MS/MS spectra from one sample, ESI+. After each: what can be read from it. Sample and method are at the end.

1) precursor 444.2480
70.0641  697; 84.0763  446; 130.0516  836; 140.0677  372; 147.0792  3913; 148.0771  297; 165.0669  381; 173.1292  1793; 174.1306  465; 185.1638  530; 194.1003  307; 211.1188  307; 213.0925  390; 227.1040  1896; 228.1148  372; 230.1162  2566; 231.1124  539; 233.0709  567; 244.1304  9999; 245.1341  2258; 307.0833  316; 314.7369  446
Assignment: C19H34N5O7+; most likely C19H33N5O7 as [M+H]+. No structure assigned. It comes off at 1.7 min.
Annotated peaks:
  m/z 70.0641 C4H8N+
  m/z 130.0516 C5H8NO3+
  m/z 173.1292 C8H17N2O2+
  m/z 185.1638 C10H21N2O+
  m/z 231.1124 C13H15N2O2+
  m/z 233.0709 C15H9N2O+
Possible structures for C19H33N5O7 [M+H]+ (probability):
  CCC(C)C(NC(=O)C(N)CO)C(=O)N1CCCC1C(=O)NC(CCC(N)=O)C(=O)O (in silico) (9%)
  CC(C)CC(NC(=O)C(N)CO)C(=O)N1CCCC1C(=O)NC(CCC(N)=O)C(=O)O (in silico) (6%)
  something else (85%)

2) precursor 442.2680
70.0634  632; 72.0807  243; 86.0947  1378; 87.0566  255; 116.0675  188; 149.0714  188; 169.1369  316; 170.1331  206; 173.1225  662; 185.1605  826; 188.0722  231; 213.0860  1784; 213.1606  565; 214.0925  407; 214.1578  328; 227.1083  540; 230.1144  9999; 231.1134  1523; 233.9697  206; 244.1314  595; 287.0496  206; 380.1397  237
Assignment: C20H36N5O6+; most likely C20H35N5O6 as [M+H]+. No structure assigned. It comes off at 1.5 min.
Annotated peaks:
  m/z 70.0634 C4H8N+
  m/z 86.0947 C5H12N+
  m/z 213.0860 C9H13N2O4+
  m/z 213.1606 C11H21N2O2+
  m/z 214.0925 C7H12N5O3+
  m/z 227.1083 C15H15O2+
  m/z 230.1144 C9H16N3O4+
  m/z 231.1134 C13H15N2O2+
  m/z 244.1314 C10H18N3O4+ loss of C10H18N2O2
Possible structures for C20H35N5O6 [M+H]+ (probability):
  CCC(C)C(N)C(=O)NC(C(=O)N1CCCC1C(=O)NC(CC(N)=O)C(=O)O)C(C)C (in silico) (8%)
  CC(C)CC(N)C(=O)NC(C(=O)N1CCCC1C(=O)NC(CC(N)=O)C(=O)O)C(C)C (in silico) (4%)
  something else (88%)

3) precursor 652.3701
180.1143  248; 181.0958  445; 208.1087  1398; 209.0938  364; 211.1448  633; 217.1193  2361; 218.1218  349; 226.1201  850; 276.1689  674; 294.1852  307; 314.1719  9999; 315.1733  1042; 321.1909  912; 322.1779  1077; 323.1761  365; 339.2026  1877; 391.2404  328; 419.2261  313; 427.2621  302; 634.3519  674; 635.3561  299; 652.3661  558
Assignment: C30H50N7O9+; most likely C30H49N7O9 as [M+H]+. No structure assigned. Class: Polypeptides. It comes off at 2.0 min.
Annotated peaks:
  m/z 208.1087 C10H14N3O2+
  m/z 211.1448 C11H19N2O2+
  m/z 634.3519 C30H48N7O8+ loss of H2O
  m/z 652.3661 precursor
Possible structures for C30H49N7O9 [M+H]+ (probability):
  CC(C)CC(NC(=O)C1CCCN1C(=O)C(N)CCC(N)=O)C(=O)N1CCCC1C(=O)N1CCCC1C(=O)NC(C(=O)O)C(C)O (in silico) (16%)
  something else (84%)

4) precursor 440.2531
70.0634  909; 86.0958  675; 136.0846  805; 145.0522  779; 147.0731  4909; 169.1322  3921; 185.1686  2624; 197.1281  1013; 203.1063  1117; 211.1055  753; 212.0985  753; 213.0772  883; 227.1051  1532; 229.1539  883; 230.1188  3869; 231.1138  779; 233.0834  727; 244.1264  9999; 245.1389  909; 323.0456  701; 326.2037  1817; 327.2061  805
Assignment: C20H34N5O6+; most likely C20H33N5O6 as [M+H]+. No structure assigned. It comes off at 0.7 min.
Annotated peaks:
  m/z 70.0634 C4H8N+
  m/z 86.0958 C5H12N+
  m/z 197.1281 C10H17N2O2+
  m/z 203.1063 C13H15O2+
  m/z 229.1539 C11H21N2O3+
  m/z 230.1188 C14H16NO2+
  m/z 231.1138 C13H15N2O2+
Possible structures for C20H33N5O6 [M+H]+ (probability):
  CC(C)C(NC(=O)C1CCCN1)C(=O)N1CCCC1C(=O)NC(CCC(N)=O)C(=O)O (in silico) (9%)
  CC(C)C(NC(=O)C1CCCN1)C(=O)NC(CCC(N)=O)C(=O)N1CCCC1C(=O)O (in silico) (4%)
  something else (87%)

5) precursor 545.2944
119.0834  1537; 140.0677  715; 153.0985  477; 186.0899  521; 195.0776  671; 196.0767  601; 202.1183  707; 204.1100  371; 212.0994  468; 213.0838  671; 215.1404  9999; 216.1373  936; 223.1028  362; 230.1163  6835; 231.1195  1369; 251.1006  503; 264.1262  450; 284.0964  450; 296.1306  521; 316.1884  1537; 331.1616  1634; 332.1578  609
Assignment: C23H41N6O9+; most likely C23H40N6O9 as [M+H]+. No structure assigned. It comes off at 1.8 min.
Annotated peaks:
  m/z 119.0834 C4H11N2O2+
  m/z 195.0776 C9H11N2O3+
  m/z 196.0767 C13H10NO+
  m/z 202.1183 C8H16N3O3+
  m/z 213.0838 C4H13N4O6+
  m/z 215.1404 C10H19N2O3+
  m/z 216.1373 C14H18NO+
  m/z 230.1163 C14H16NO2+
  m/z 264.1262 C15H14N5+
  m/z 331.1616 C13H23N4O6+
  m/z 332.1578 C12H22N5O6+
Possible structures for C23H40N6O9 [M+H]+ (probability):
  CC(C)C(NC(=O)C1CCCN1C(=O)C(NC(=O)C(CCC(N)=O)NC(=O)C(N)C(C)O)C(C)O)C(=O)O (in silico) (22%)
  something else (78%)

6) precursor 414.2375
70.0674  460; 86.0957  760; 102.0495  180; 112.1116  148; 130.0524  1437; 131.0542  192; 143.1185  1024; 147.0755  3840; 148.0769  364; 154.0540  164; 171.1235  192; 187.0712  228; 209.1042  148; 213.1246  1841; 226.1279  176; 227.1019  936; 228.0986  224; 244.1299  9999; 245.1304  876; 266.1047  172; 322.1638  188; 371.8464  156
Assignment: C18H32N5O6+; most likely C18H31N5O6 as [M+H]+. No structure assigned. Class: Polypeptides. It comes off at 1.8 min.
Annotated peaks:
  m/z 86.0957 C5H12N+
  m/z 143.1185 C7H15N2O+
  m/z 147.0755 C5H11N2O3+
  m/z 213.1246 C10H17N2O3+
  m/z 227.1019 C10H15N2O4+ loss of C8H17N3O2
  m/z 244.1299 C10H18N3O4+ loss of C8H14N2O2
Possible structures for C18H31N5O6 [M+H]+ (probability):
  CCC(C)C(NC(=O)CN)C(=O)N1CCCC1C(=O)NC(CCC(N)=O)C(=O)O (in silico) (11%)
  CC(C)CC(NC(=O)CN)C(=O)N1CCCC1C(=O)NC(CCC(N)=O)C(=O)O (in silico) (5%)
  something else (84%)

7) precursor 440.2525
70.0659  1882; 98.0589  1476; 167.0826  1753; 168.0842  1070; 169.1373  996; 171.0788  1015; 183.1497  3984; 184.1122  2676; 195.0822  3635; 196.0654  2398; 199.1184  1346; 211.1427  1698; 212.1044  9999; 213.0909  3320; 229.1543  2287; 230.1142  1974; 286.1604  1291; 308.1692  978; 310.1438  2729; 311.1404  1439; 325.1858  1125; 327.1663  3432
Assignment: C20H34N5O6+; most likely C20H33N5O6 as [M+H]+. No structure assigned. It comes off at 2.0 min.
Annotated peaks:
  m/z 70.0659 C4H8N+
  m/z 98.0589 C5H8NO+
  m/z 167.0826 C8H11N2O2+
  m/z 183.1497 C10H19N2O+
  m/z 184.1122 C13H14N+
  m/z 195.0822 C14H11O+
  m/z 199.1184 C8H15N4O2+
  m/z 213.0909 C14H13O2+
  m/z 229.1543 C11H21N2O3+
  m/z 230.1142 C9H16N3O4+
  m/z 311.1404 C18H19N2O3+ loss of C2H15N3O3
  m/z 325.1858 C15H25N4O4+ loss of C5H9NO2
  m/z 327.1663 C14H23N4O5+ loss of C6H11NO
Possible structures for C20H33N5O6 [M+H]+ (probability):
  CC(C)CC(N)C(=O)N1CCCC1C(=O)NC(CC(N)=O)C(=O)N1CCCC1C(=O)O (in silico) (6%)
  CCC(C)C(N)C(=O)N1CCCC1C(=O)NC(CC(N)=O)C(=O)N1CCCC1C(=O)O (in silico) (4%)
  something else (90%)

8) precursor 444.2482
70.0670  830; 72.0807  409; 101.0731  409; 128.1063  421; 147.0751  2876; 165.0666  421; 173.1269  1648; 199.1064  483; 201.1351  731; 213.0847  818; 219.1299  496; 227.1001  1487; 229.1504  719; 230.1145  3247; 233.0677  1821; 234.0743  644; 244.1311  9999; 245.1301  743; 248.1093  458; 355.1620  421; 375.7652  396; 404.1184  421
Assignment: C19H34N5O7+; most likely C19H33N5O7 as [M+H]+. No structure assigned. It comes off at 1.7 min.
Annotated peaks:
  m/z 70.0670 C4H8N+
  m/z 72.0807 C4H10N+
  m/z 128.1063 C7H14NO+
  m/z 165.0666 C8H9N2O2+
  m/z 201.1351 C8H17N4O2+
  m/z 230.1145 C9H16N3O4+
  m/z 355.1620 C15H23N4O6+ loss of C4H11NO
Possible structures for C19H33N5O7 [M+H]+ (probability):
  CC(C)C(NC(=O)C(N)C(C)O)C(=O)N1CCCC1C(=O)NC(CCC(N)=O)C(=O)O (in silico) (8%)
  CCC(C)C(NC(=O)C(N)CO)C(=O)N1CCCC1C(=O)NC(CCC(N)=O)C(=O)O (in silico) (5%)
  something else (87%)

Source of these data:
Sample origin: Pseudomonas aeruginosa
Mass spectrometer: microTOF LC
Preparation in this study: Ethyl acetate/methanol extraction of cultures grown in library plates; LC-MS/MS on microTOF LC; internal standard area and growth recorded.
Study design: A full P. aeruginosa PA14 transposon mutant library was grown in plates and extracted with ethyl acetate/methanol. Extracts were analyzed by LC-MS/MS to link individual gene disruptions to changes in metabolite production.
Strain: PA14
Extract: ethyl acetate/methanol
Genotype: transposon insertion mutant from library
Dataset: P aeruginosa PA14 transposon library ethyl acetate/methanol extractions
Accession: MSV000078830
